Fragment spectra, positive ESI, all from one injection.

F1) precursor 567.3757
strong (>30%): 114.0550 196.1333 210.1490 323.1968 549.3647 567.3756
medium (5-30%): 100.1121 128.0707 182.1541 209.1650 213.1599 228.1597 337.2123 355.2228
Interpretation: C29H51N4O7+; most likely C29H50N4O7 as [M+H]+. No structure assigned. Retention 6.0 min.
Assigned peaks: 100.1121: C6H14N+; 114.0550: C5H8NO2+; 128.0707: C6H10NO2+; 182.1541: C11H20NO+; 196.1333: C11H18NO2+; 209.1650: C12H21N2O+; 210.1490: C12H20NO2+; 213.1599: C11H21N2O2+; 228.1597: C12H22NO3+; 323.1968: C17H27N2O4+; 337.2123: C18H29N2O4+; 355.2228: C18H31N2O5+; 549.3647: C29H49N4O6+ loss of H2O; 567.3756: C29H51N4O7+ precursor

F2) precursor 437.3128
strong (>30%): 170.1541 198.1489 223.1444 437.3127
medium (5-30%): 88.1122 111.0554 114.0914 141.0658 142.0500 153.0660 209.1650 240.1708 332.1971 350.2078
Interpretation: C23H41N4O4+; most likely C23H40N4O4 as [M+H]+. No structure assigned. Retention 6.5 min.
Assigned peaks: 88.1122: C5H14N+; 111.0554: C5H7N2O+; 114.0914: C6H12NO+; 141.0658: C6H9N2O2+; 142.0500: C6H8NO3+; 153.0660: C7H9N2O2+; 170.1541: C10H20NO+; 198.1489: C11H20NO2+; 209.1650: C12H21N2O+; 223.1444: C12H19N2O2+; 240.1708: C12H22N3O2+; 350.2078: C18H28N3O4+ loss of C5H13N; 437.3127: C23H41N4O4+ precursor

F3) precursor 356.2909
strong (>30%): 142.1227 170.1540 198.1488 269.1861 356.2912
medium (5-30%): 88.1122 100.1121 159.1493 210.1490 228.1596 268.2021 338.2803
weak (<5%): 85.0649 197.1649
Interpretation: C19H38N3O3+; most likely C19H37N3O3 as [M+H]+. No structure assigned. Retention 6.1 min.
Assigned peaks: 88.1122: C5H14N+; 100.1121: C6H14N+; 142.1227: C8H16NO+; 159.1493: C8H19N2O+; 170.1540: C10H20NO+; 198.1488: C11H20NO2+; 210.1490: C12H20NO2+; 228.1596: C12H22NO3+; 268.2021: C14H26N3O2+ loss of C5H12O; 269.1861: C14H25N2O3+ loss of C5H13N; 338.2803: C19H36N3O2+ loss of H2O; 356.2912: C19H38N3O3+ precursor

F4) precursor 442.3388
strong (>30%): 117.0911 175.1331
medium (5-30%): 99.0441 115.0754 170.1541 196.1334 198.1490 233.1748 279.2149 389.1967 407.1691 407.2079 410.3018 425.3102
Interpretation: Composition C21H48NO8+; not identified further. Likely class: Organooxygen compounds. Retention 7.1 min.
Assigned peaks: 99.0441: C5H7O2+; 115.0754: C6H11O2+; 117.0911: C6H13O2+; 170.1541: C10H20NO+; 175.1331: C9H19O3+; 196.1334: C11H18NO2+; 198.1490: C11H20NO2+; 233.1748: C12H25O4+; 425.3102: C21H45O8+ loss of NH3

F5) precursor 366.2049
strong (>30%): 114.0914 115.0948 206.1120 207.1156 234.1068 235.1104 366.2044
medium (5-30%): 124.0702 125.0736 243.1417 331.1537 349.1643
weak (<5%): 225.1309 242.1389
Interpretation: Unassigned. Retention 6.1 min.

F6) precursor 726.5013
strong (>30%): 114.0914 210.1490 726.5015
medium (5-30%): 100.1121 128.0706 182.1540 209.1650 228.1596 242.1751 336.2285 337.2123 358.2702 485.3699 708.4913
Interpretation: C37H68N5O9+ fits the precursor and fragments; [M+H]+ of C37H67N5O9. Structure not assigned. Retention 6.2 min.
Assigned peaks: 100.1121: C6H14N+; 114.0914: C6H12NO+; 128.0706: C6H10NO2+; 182.1540: C11H20NO+; 209.1650: C12H21N2O+; 210.1490: C12H20NO2+; 228.1596: C12H22NO3+; 242.1751: C13H24NO3+; 336.2285: C18H30N3O3+; 337.2123: C18H29N2O4+; 358.2702: C18H36N3O4+; 485.3699: C25H49N4O5+; 708.4913: C37H66N5O8+ loss of H2O; 726.5015: C37H68N5O9+ precursor

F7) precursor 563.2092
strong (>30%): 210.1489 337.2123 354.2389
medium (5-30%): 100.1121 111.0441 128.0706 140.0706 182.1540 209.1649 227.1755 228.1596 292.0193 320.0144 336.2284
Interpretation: No confident match or formula. Retention 6.4 min.

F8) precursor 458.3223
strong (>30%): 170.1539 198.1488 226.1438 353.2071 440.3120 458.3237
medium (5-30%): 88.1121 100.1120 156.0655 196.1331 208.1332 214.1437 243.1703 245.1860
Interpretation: Tentative composition C23H44N3O6+. Another ion of the same compound would help confirm this. Retention 6.1 min.
Assigned peaks: 88.1121: C5H14N+; 100.1120: C6H14N+; 156.0655: C7H10NO3+; 170.1539: C10H20NO+; 196.1331: C11H18NO2+; 198.1488: C11H20NO2+; 208.1332: C12H18NO2+; 214.1437: C11H20NO3+; 226.1438: C12H20NO3+; 243.1703: C12H23N2O3+; 245.1860: C12H25N2O3+; 440.3120: C23H42N3O5+ loss of H2O; 458.3237: C23H44N3O6+ precursor

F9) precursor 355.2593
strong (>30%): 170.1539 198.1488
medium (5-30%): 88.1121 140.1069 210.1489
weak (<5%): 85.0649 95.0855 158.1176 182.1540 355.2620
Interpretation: C19H35N2O4+; most likely C19H34N2O4 as [M+H]+. No structure assigned. Retention 7.2 min.
Assigned peaks: 85.0649: C5H9O+; 88.1121: C5H14N+; 140.1069: C8H14NO+; 170.1539: C10H20NO+; 198.1488: C11H20NO2+; 210.1489: C12H20NO2+; 355.2620: C19H35N2O4+ precursor

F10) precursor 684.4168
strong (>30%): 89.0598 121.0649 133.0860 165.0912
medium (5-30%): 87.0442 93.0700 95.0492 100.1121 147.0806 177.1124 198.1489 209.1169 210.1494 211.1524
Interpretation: Composition C32H62NO14+; not identified further. Retention 7.4 min.
Assigned peaks: 87.0442: C4H7O2+; 89.0598: C4H9O2+; 93.0700: C7H9+; 95.0492: C6H7O+; 121.0649: C8H9O+; 133.0860: C6H13O3+; 147.0806: C10H11O+; 165.0912: C10H13O2+; 177.1124: C8H17O4+; 198.1489: C11H20NO2+; 209.1169: C12H17O3+; 210.1494: C12H20NO2+

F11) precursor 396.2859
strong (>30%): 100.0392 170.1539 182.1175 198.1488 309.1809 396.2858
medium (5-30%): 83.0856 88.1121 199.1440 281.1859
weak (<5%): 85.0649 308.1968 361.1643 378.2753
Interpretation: C21H38N3O4+; most likely C21H37N3O4 as [M+H]+. No structure assigned. Retention 6.9 min.
Assigned peaks: 83.0856: C6H11+; 85.0649: C5H9O+; 88.1121: C5H14N+; 100.0392: C4H6NO2+; 170.1539: C10H20NO+; 182.1175: C10H16NO2+; 198.1488: C11H20NO2+; 199.1440: C10H19N2O2+; 281.1859: C15H25N2O3+; 308.1968: C16H26N3O3+ loss of C5H12O; 309.1809: C16H25N2O4+ loss of C5H13N; 396.2858: C21H38N3O4+ precursor

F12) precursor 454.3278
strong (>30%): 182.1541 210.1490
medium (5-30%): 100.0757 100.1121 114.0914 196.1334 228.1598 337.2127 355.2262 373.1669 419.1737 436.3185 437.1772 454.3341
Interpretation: C24H44N3O5+; most likely C24H43N3O5 as [M+H]+. No structure assigned. Retention 6.3 min.
Assigned peaks: 100.0757: C5H10NO+; 100.1121: C6H14N+; 114.0914: C6H12NO+; 182.1541: C11H20NO+; 196.1334: C11H18NO2+; 210.1490: C12H20NO2+; 228.1598: C12H22NO3+; 337.2127: C18H29N2O4+; 436.3185: C24H42N3O4+ loss of H2O

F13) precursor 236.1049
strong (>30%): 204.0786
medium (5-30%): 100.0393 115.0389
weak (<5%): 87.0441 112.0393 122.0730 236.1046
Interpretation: Composition C11H19KNO2+; not identified further. Another ion of the same compound would help confirm this. Retention 6.1 min.
Assigned peaks: 100.0393: C4H6NO2+; 204.0786: C10H15KNO+ loss of CH4O; 236.1046: C11H19KNO2+ precursor

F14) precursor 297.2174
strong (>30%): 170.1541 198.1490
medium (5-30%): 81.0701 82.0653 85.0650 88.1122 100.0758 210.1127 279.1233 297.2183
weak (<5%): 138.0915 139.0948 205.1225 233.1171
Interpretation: Tentative composition C16H29N2O3+. Retention 6.3 min.
Assigned peaks: 81.0701: C6H9+; 82.0653: C5H8N+; 85.0650: C5H9O+; 88.1122: C5H14N+; 100.0758: C5H10NO+; 138.0915: C8H12NO+; 170.1541: C10H20NO+; 198.1490: C11H20NO2+ loss of C5H9NO; 205.1225: C13H17O2+ loss of C3H12N2O; 210.1127: C11H16NO3+ loss of C5H13N; 297.2183: C16H29N2O3+ precursor

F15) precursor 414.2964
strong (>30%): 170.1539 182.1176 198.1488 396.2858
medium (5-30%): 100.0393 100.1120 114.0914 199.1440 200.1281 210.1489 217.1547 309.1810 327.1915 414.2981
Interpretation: C21H40N3O5+; most likely C21H39N3O5 as [M+H]+. No structure assigned. Likely class: Fatty Acyls. Retention 6.1 min.
Assigned peaks: 100.0393: C4H6NO2+; 100.1120: C6H14N+; 114.0914: C6H12NO+; 170.1539: C10H20NO+; 182.1176: C10H16NO2+; 198.1488: C11H20NO2+; 199.1440: C10H19N2O2+; 200.1281: C10H18NO3+; 210.1489: C12H20NO2+; 217.1547: C10H21N2O3+; 327.1915: C16H27N2O5+ loss of C5H13N; 396.2858: C21H38N3O4+ loss of H2O; 414.2981: C21H40N3O5+ precursor

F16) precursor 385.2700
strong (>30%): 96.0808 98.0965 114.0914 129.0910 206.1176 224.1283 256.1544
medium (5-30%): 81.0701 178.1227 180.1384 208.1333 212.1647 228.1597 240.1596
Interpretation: Composition C20H37N2O5+; not identified further. Retention 6.7 min.
Assigned peaks: 81.0701: C6H9+; 96.0808: C6H10N+; 98.0965: C6H12N+; 114.0914: C6H12NO+; 129.0910: C7H13O2+; 178.1227: C11H16NO+; 180.1384: C11H18NO+; 206.1176: C12H16NO2+; 208.1333: C12H18NO2+; 212.1647: C12H22NO2+; 224.1283: C12H18NO3+; 228.1597: C12H22NO3+; 240.1596: C13H22NO3+; 256.1544: C13H22NO4+

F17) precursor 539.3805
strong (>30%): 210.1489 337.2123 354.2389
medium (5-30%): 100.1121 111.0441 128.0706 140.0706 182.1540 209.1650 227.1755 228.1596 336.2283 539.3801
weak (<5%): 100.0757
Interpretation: Composition C28H51N4O6+; not identified further. Retention 7.0 min.
Assigned peaks: 100.0757: C5H10NO+; 100.1121: C6H14N+; 111.0441: C6H7O2+; 128.0706: C6H10NO2+; 140.0706: C7H10NO2+; 182.1540: C11H20NO+; 209.1650: C12H21N2O+; 210.1489: C12H20NO2+; 227.1755: C12H23N2O2+; 228.1596: C12H22NO3+; 336.2283: C18H30N3O3+; 337.2123: C18H29N2O4+; 354.2389: C18H32N3O4+; 539.3801: C28H51N4O6+ precursor

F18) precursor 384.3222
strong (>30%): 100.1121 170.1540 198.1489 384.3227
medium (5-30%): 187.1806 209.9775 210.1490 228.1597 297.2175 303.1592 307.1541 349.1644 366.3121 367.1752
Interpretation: C21H42N3O3+; most likely C21H41N3O3 as [M+H]+. No structure assigned. Retention 7.1 min.
Assigned peaks: 100.1121: C6H14N+; 170.1540: C10H20NO+; 187.1806: C10H23N2O+; 198.1489: C11H20NO2+; 210.1490: C12H20NO2+; 228.1597: C12H22NO3+; 297.2175: C16H29N2O3+ loss of C5H13N; 366.3121: C21H40N3O2+ loss of H2O; 384.3227: C21H42N3O3+ precursor

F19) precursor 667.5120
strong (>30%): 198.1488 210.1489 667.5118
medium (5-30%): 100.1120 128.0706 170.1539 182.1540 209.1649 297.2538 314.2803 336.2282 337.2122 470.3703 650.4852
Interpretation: C35H67N6O6+; most likely C35H66N6O6 as [M+H]+. No structure assigned. Retention 6.3 min.
Assigned peaks: 100.1120: C6H14N+; 128.0706: C6H10NO2+; 170.1539: C10H20NO+; 182.1540: C11H20NO+; 198.1488: C11H20NO2+; 209.1649: C12H21N2O+; 210.1489: C12H20NO2+; 297.2538: C17H33N2O2+; 314.2803: C17H36N3O2+; 336.2282: C18H30N3O3+; 337.2122: C18H29N2O4+; 470.3703: C24H48N5O4+; 650.4852: C35H64N5O6+ loss of NH3; 667.5118: C35H67N6O6+ precursor

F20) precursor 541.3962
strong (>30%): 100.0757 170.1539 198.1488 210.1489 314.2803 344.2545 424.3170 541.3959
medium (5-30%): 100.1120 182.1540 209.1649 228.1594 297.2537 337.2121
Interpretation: C28H53N4O6+; most likely C28H52N4O6 as [M+H]+. No structure assigned. Retention 6.3 min.
Assigned peaks: 100.0757: C5H10NO+; 100.1120: C6H14N+; 170.1539: C10H20NO+; 182.1540: C11H20NO+; 198.1488: C11H20NO2+; 209.1649: C12H21N2O+; 210.1489: C12H20NO2+; 228.1594: C12H22NO3+; 297.2537: C17H33N2O2+; 314.2803: C17H36N3O2+; 337.2121: C18H29N2O4+; 344.2545: C17H34N3O4+; 424.3170: C23H42N3O4+; 541.3959: C28H53N4O6+ precursor

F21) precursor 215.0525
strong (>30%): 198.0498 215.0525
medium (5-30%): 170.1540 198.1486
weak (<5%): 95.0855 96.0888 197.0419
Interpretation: Composition C13H11OS+; not identified further. Retention 7.3 min.
Assigned peaks: 198.0498: C13H10S+•; 215.0525: C13H11OS+ precursor
Ranked candidates for C13H10OS [M+H]+: 0.18 9H-thioxanthene 10-oxide, O=S1c2ccccc2Cc2ccccc21; 0.09 1-methyldibenzothiophene 5-oxide, Cc1cccc2c1-c1ccccc1S2=O; 0.08 2-methyldibenzothiophene 5-oxide, Cc1ccc2c(c1)-c1ccccc1S2=O; 0.65 something else

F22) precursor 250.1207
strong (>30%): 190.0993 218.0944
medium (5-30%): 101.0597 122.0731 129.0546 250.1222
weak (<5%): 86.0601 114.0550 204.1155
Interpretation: C11H21ClNO3+; most likely C11H20ClNO3 as [M+H]+. No structure assigned. Likely class: Fatty Acyls. Retention 6.6 min.
Assigned peaks: 101.0597: C5H9O2+; 114.0550: C5H8NO2+; 122.0731: C5H13ClN+; 129.0546: C6H9O3+; 190.0993: C9H17ClNO+ loss of C2H4O2; 218.0944: C10H17ClNO2+ loss of CH4O; 250.1222: C11H21ClNO3+ precursor

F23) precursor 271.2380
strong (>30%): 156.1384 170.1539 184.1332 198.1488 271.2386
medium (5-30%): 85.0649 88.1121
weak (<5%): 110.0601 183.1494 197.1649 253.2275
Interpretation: C15H31N2O2+; most likely C15H30N2O2 as [M+H]+. No structure assigned. Retention 7.4 min.
Assigned peaks: 85.0649: C5H9O+; 88.1121: C5H14N+; 156.1384: C9H18NO+; 170.1539: C10H20NO+; 183.1494: C10H19N2O+ loss of C5H12O; 184.1332: C10H18NO2+ loss of C5H13N; 197.1649: C11H21N2O+ loss of C4H10O; 198.1488: C11H20NO2+ loss of C4H11N; 253.2275: C15H29N2O+ loss of H2O; 271.2386: C15H31N2O2+ precursor
Ranked candidates for C15H30N2O2 [M+H]+: 0.15 CCCCCNC(=O)CCCCC(=O)NCCCC (in silico); 0.85 something else

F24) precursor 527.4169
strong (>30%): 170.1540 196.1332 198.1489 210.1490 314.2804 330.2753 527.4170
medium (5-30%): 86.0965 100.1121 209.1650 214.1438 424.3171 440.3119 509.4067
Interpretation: C28H55N4O5+; most likely C28H54N4O5 as [M+H]+. No structure assigned. Retention 6.3 min.
Assigned peaks: 86.0965: C5H12N+; 100.1121: C6H14N+; 170.1540: C10H20NO+; 196.1332: C11H18NO2+; 198.1489: C11H20NO2+; 209.1650: C12H21N2O+; 210.1490: C12H20NO2+; 214.1438: C11H20NO3+; 314.2804: C17H36N3O2+; 330.2753: C17H36N3O3+; 424.3171: C23H42N3O4+; 440.3119: C23H42N3O5+ loss of C5H13N; 509.4067: C28H53N4O4+ loss of H2O; 527.4170: C28H55N4O5+ precursor

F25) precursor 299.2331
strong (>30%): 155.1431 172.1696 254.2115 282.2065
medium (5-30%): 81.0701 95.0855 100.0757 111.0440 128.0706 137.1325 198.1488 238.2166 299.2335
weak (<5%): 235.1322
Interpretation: C16H31N2O3+; most likely C16H30N2O3 as [M+H]+. No structure assigned. Retention 6.2 min.
Assigned peaks: 81.0701: C6H9+; 95.0855: C7H11+; 100.0757: C5H10NO+; 111.0440: C6H7O2+; 128.0706: C6H10NO2+; 137.1325: C10H17+; 155.1431: C10H19O+; 172.1696: C10H22NO+; 198.1488: C11H20NO2+; 238.2166: C15H28NO+ loss of CH3NO2; 254.2115: C15H28NO2+ loss of CH3NO; 282.2065: C16H28NO3+ loss of NH3; 299.2335: C16H31N2O3+ precursor

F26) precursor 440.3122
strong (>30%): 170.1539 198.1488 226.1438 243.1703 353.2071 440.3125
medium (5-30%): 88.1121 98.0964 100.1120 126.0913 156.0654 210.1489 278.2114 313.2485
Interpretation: Tentative composition C23H42N3O5+. Retention 6.4 min.
Assigned peaks: 88.1121: C5H14N+; 98.0964: C6H12N+; 100.1120: C6H14N+; 126.0913: C7H12NO+; 156.0654: C7H10NO3+; 170.1539: C10H20NO+; 198.1488: C11H20NO2+; 210.1489: C12H20NO2+; 226.1438: C12H20NO3+; 243.1703: C12H23N2O3+; 278.2114: C17H28NO2+; 313.2485: C17H33N2O3+; 353.2071: C18H29N2O5+ loss of C5H13N; 440.3125: C23H42N3O5+ precursor

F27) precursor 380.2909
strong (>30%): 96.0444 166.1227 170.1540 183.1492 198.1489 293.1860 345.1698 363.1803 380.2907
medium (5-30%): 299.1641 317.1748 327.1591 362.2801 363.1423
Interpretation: Composition C21H38N3O3+; not identified further. Retention 7.0 min.
Assigned peaks: 96.0444: C5H6NO+; 166.1227: C10H16NO+; 170.1540: C10H20NO+; 183.1492: C10H19N2O+; 198.1489: C11H20NO2+; 293.1860: C16H25N2O3+ loss of C5H13N; 362.2801: C21H36N3O2+ loss of H2O; 380.2907: C21H38N3O3+ precursor

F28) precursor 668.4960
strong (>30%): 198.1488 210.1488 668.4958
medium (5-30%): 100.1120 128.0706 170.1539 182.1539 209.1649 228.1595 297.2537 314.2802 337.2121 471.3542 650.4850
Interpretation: C35H66N5O7+; most likely C35H65N5O7 as [M+H]+. No structure assigned. Retention 6.7 min.
Assigned peaks: 100.1120: C6H14N+; 128.0706: C6H10NO2+; 170.1539: C10H20NO+; 182.1539: C11H20NO+; 198.1488: C11H20NO2+; 209.1649: C12H21N2O+; 210.1488: C12H20NO2+; 228.1595: C12H22NO3+; 297.2537: C17H33N2O2+; 314.2802: C17H36N3O2+; 337.2121: C18H29N2O4+; 471.3542: C24H47N4O5+; 650.4850: C35H64N5O6+ loss of H2O; 668.4958: C35H66N5O7+ precursor

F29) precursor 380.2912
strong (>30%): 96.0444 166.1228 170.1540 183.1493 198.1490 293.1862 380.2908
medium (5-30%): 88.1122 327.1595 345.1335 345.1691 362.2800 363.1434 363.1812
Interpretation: Composition C21H38N3O3+; not identified further. Retention 6.0 min.
Assigned peaks: 88.1122: C5H14N+; 96.0444: C5H6NO+; 166.1228: C10H16NO+; 170.1540: C10H20NO+; 183.1493: C10H19N2O+; 198.1490: C11H20NO2+; 293.1862: C16H25N2O3+ loss of C5H13N; 362.2800: C21H36N3O2+ loss of H2O; 380.2908: C21H38N3O3+ precursor

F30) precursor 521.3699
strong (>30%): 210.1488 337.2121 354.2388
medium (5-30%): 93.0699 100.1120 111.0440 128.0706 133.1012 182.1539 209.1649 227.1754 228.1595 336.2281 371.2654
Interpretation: Composition C28H49N4O5+; not identified further. Retention 6.1 min.
Assigned peaks: 93.0699: C7H9+; 100.1120: C6H14N+; 111.0440: C6H7O2+; 128.0706: C6H10NO2+; 133.1012: C10H13+; 182.1539: C11H20NO+; 209.1649: C12H21N2O+; 210.1488: C12H20NO2+; 227.1754: C12H23N2O2+; 228.1595: C12H22NO3+; 336.2281: C18H30N3O3+; 337.2121: C18H29N2O4+; 354.2388: C18H32N3O4+; 371.2654: C18H35N4O4+

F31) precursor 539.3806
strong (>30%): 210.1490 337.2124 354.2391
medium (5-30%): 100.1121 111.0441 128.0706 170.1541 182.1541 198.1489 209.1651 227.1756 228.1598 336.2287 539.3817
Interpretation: Composition C28H51N4O6+; not identified further. Retention 6.3 min.
Assigned peaks: 100.1121: C6H14N+; 111.0441: C6H7O2+; 128.0706: C6H10NO2+; 170.1541: C10H20NO+; 182.1541: C11H20NO+; 198.1489: C11H20NO2+; 209.1651: C12H21N2O+; 210.1490: C12H20NO2+; 227.1756: C12H23N2O2+; 228.1598: C12H22NO3+; 336.2287: C18H30N3O3+; 337.2124: C18H29N2O4+; 354.2391: C18H32N3O4+; 539.3817: C28H51N4O6+ precursor

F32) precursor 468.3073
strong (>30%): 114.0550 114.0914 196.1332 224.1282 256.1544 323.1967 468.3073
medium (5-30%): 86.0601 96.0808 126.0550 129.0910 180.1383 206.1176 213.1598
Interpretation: Precursor ion composition C24H42N3O6+; no structure assigned. Retention 6.8 min.
Assigned peaks: 86.0601: C4H8NO+; 96.0808: C6H10N+; 114.0550: C5H8NO2+; 114.0914: C6H12NO+; 126.0550: C6H8NO2+; 129.0910: C7H13O2+; 180.1383: C11H18NO+; 196.1332: C11H18NO2+; 206.1176: C12H16NO2+; 213.1598: C11H21N2O2+; 224.1282: C12H18NO3+; 256.1544: C13H22NO4+; 323.1967: C17H27N2O4+; 468.3073: C24H42N3O6+ precursor

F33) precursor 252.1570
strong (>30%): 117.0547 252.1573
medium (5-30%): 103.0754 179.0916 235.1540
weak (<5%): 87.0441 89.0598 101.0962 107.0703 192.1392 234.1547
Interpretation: Composition C12H23NNaO3+; not identified further. Another ion of the same compound would help confirm this. Retention 7.2 min.
Assigned peaks: 103.0754: C5H11O2+; 117.0547: C5H9O3+; 252.1573: C12H23NNaO3+ precursor

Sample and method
Source given for the study: environmental samples
MS platform: Q Exactive
Study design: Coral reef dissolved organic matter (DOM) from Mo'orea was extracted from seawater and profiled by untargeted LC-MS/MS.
Method: Q Exactive LC-MS/MS, PPL extract
Setting: coral reef, Mo'orea
Material: seawater DOM (PPL extract)
Title: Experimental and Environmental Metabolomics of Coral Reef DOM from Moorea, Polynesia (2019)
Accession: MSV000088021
